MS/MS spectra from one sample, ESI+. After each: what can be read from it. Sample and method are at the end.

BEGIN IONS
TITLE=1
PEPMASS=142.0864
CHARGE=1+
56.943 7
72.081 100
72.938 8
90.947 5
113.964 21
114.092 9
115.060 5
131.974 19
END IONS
Ion formula C7H12NO2+; adduct and structure open. Estimated probability 1.00. Observed at 4.7 min. CE 30.

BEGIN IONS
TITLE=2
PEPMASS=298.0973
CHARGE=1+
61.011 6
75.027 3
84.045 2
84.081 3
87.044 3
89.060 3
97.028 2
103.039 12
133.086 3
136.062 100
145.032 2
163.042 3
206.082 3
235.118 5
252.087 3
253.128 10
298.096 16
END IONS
[M+H]+ of C11H15N5O3S. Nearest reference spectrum 5'-methylthioadenosine, CSCC1OC(n2cnc3c(N)ncnc32)C(O)C1O; the fit is partial, so an isomer is as likely. (Nucleosides, nucleotides, and analogues > 5-deoxyribonucleosides). Observed at 4.4 min. CE 30.

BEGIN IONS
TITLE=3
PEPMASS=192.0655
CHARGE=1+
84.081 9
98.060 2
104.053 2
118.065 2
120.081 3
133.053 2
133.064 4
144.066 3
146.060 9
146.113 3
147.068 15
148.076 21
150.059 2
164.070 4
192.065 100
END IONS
Fragment formulas: 164.070 C9H10NO2+, 148.076 C9H10NO+, 146.060 C9H8NO+, 133.064 C9H9O+, 120.081 C8H10N+, 118.065 C8H8N+. Ion formula C10H10NO3+; adduct and structure open. Estimated probability 1.00. Observed at 4.3 min. CE 30.

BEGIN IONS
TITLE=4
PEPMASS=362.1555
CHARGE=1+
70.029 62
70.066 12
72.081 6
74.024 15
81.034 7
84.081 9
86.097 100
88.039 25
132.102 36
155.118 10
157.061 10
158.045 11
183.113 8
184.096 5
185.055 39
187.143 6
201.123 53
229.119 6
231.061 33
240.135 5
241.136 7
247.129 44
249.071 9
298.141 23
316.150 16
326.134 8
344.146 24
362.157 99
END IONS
Main product ions: 247.129 C10H19N2O5+, 201.123 C9H17N2O3+, 185.055 C7H9N2O4+, 132.102 C6H14NO2+, 86.097 C5H12N+, 70.029 C3H4NO+. C14H24N3O8+; most likely C14H23N3O8 as [M+H]+. No structure assigned. Estimated probability 0.98. Observed at 4.5 min. CE 30.
Possible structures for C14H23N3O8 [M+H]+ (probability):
  12% Asp-Asp-Ile, CCC(C)C(NC(=O)C(CC(=O)O)NC(=O)C(N)CC(=O)O)C(=O)O
  11% Asp-Asp-Leu, CC(C)CC(NC(=O)C(CC(=O)O)NC(=O)C(N)CC(=O)O)C(=O)O
  77% other

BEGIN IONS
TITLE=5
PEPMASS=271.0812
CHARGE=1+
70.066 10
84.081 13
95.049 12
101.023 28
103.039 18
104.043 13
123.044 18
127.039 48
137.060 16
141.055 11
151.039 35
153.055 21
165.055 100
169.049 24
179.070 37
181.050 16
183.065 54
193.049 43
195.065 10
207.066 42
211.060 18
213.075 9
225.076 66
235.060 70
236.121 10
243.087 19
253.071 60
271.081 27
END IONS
Assigned ions: 253.071 C12H13O6+, 235.060 C12H11O5+, 225.076 C11H13O5+, 183.065 C9H11O4+, 165.055 C9H9O3+, 127.039 C6H7O3+. Ion C12H15O7+; neutral C12H14O7, RDBE 6; structure open. Observed at 4.4 min. CE 30.

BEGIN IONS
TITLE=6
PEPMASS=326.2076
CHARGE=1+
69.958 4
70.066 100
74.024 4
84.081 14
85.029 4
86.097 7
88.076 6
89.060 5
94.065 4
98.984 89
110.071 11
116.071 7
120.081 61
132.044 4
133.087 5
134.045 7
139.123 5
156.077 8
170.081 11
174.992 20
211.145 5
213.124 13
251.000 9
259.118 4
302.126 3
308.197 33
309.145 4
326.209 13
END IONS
Peaks explained: 308.197 C16H26N3O3+, 120.081 C8H10N+, 84.081 C5H10N+, 70.066 C4H8N+. C16H28N3O4+; most likely C16H27N3O4 as [M+H]+. No structure assigned. Likely class: Polypeptides. Estimated probability 0.94. Observed at 4.4 min. CE 30.
Possible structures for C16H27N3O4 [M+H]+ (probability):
  24% Ile-Pro-Pro, CCC(C)C(N)C(=O)N1CCCC1C(=O)N1CCCC1C(=O)O
  18% Leu-Pro-Pro, CC(C)CC(N)C(=O)N1CCCC1C(=O)N1CCCC1C(=O)O
  58% other

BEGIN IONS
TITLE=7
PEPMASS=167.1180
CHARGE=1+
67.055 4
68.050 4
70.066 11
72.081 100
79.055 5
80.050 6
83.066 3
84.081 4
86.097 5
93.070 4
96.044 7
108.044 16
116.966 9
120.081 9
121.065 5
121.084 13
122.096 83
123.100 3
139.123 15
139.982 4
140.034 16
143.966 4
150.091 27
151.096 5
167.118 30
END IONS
Ion formula C9H15N2O+; adduct and structure open. Possibly formed in the source. Estimated probability 0.98. Observed at 4.4 min. CE 30.

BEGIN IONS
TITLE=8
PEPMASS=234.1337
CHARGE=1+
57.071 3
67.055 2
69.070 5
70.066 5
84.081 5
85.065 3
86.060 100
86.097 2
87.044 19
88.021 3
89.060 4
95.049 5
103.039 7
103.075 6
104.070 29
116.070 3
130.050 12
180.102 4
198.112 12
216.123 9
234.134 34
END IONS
[M+H]+ of Hopantenic acid (C10H19NO5); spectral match. C(O)C(C)(C)C(O)C(=O)NCCCC(=O)O Regioisomers cannot be ruled out by MS2. Belongs to Carboxylic acids and derivatives. Observed at 4.5 min. CE 30.

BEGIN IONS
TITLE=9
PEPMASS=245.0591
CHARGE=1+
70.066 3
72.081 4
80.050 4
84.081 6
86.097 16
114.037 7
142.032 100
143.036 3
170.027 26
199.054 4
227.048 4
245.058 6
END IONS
C9H13N2O4S+; most likely C9H12N2O4S as [M+H]+. No structure assigned. Likely class: Carboxylic acids and derivatives. Estimated probability 0.96. Observed at 4.6 min. CE 30.
Possible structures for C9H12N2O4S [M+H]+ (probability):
  13% O=C(O)CNC(=O)C1CSC2CCC(=O)N21 (in silico)
  6% Cc1sc(=O)n(CC(=O)NCC(=O)O)c1C
  81% other

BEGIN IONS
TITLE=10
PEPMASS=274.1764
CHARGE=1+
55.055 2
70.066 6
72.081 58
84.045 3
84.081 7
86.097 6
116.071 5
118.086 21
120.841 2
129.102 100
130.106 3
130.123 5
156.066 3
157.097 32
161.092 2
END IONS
C12H24N3O4+; most likely C12H23N3O4 as [M+H]+. No structure assigned. Estimated probability 0.99. Observed at 4.3 min. CE 30.
Possible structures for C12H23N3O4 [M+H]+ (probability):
  45% Gly-Val-Val, CC(C)C(NC(=O)C(NC(=O)CN)C(C)C)C(=O)O
  5% Val-Gly-Val, CC(C)C(N)C(=O)NCC(=O)NC(C(=O)O)C(C)C
  50% other

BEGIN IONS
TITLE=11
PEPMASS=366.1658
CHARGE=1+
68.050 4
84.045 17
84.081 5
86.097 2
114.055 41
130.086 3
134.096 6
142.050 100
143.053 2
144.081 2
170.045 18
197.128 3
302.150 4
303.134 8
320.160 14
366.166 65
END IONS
Formula C17H23N3O6 ([M+H]+), rings plus double bonds: 8. No structure assigned. Observed at 4.6 min. CE 30.

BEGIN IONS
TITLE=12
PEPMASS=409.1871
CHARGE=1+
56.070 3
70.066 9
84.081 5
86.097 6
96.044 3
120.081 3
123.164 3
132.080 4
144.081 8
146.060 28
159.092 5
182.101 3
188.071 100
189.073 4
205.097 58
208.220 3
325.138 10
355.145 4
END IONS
Ion formula C22H25N4O4+; adduct and structure open. Estimated probability 0.99. Observed at 4.4 min. CE 30.

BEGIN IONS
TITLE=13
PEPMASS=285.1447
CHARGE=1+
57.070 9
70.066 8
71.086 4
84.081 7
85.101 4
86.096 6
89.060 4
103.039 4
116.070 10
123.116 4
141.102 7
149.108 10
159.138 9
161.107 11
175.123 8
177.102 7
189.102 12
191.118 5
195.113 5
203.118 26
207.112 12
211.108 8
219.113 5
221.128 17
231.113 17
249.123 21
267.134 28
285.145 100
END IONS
Peaks explained: 267.134 C13H19N2O4+, 249.123 C13H17N2O3+, 203.118 C12H15N2O+. C13H21N2O5+; most likely C13H20N2O5 as [M+H]+. No structure assigned. Estimated probability 0.82. Observed at 4.6 min. CE 30.

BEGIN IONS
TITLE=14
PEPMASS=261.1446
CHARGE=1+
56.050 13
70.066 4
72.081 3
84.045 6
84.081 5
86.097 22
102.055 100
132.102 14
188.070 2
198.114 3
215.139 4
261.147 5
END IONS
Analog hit: Thr-Ile | CCC(C)C(NC(=O)C(N)C(C)O)C(=O)O | [M+H]+ | delta +27.9949 | +CO. Ion C11H21N2O5+, neutral C11H20N2O5. The scaffold is a hypothesis. Observed at 4.3 min. CE 30.

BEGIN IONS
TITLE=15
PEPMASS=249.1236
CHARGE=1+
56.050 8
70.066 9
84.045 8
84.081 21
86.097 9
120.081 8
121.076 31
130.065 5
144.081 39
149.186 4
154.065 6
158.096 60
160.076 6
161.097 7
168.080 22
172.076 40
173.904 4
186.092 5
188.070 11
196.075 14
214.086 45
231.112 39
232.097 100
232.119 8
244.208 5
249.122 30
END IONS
Peaks explained: 232.097 C13H14NO3+, 231.112 C13H15N2O2+, 214.086 C13H12NO2+, 172.076 C11H10NO+, 158.096 C11H12N+, 144.081 C10H10N+. Ion formula C13H17N2O3+; adduct and structure open. Estimated probability 1.00. Observed at 4.7 min. CE 30.

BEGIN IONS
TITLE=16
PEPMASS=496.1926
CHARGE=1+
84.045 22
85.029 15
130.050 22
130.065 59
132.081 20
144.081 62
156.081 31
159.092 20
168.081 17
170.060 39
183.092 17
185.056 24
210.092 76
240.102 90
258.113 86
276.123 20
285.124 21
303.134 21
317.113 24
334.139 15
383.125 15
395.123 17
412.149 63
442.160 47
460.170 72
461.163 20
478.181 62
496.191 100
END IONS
C22H30N3O10+; most likely C22H29N3O10 as [M+H]+. No structure assigned. Likely class: Carboxylic acids and derivatives. Estimated probability 0.94. Observed at 4.4 min. CE 30.

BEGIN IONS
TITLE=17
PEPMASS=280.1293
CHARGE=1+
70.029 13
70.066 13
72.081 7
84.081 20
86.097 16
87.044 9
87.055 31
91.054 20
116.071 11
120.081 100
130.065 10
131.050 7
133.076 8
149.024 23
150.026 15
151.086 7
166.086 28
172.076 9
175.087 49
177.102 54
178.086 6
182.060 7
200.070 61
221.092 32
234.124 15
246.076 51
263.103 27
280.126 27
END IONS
[M+H]+, C13H17N3O4, NC(=O)CC(N)C(=O)NC(Cc1ccccc1)C(=O)O, asparaginyl-phenylalanine [level 2] Stereochemistry is not determined. Compound class: Carboxylic acids and derivatives. Observed at 4.4 min. CE 30.

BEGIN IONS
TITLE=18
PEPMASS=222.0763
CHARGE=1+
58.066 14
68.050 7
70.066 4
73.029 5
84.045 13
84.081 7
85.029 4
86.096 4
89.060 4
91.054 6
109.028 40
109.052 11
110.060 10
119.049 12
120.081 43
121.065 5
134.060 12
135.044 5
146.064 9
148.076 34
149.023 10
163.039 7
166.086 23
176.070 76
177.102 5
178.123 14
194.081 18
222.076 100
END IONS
C11H12NO4+; most likely C11H11NO4 as [M+H]+. No structure assigned. Estimated probability 0.76. Observed at 4.3 min. CE 30.
Possible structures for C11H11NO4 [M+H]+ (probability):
  10% 1-(4-hydroxyphenyl)-5-oxopyrrolidine-2-carboxylic acid, O=C(O)C1CCC(=O)N1c1ccc(O)cc1
  90% other

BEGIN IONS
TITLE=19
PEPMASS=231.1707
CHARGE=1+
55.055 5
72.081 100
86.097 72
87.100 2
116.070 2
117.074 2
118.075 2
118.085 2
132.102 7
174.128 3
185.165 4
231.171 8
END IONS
Putatively ValylIsoleucine (C11H22N2O3, [M+H]+): CCC(C)C(NC(=O)C(N)C(C)C)C(=O)O Isomers are not excluded. Belongs to Organic acids and derivatives / Carboxylic acids and derivatives. Observed at 4.4 min. CE 30.

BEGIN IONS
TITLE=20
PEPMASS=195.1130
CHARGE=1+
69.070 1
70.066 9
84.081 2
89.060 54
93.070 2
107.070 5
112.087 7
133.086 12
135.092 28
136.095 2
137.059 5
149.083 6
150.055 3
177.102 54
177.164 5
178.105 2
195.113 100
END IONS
Ion formula C10H15N2O2+; adduct and structure open. Estimated probability 0.99. Observed at 4.4 min. CE 30.

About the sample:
MS platform: Thermo Scientific Q Exactive Plus
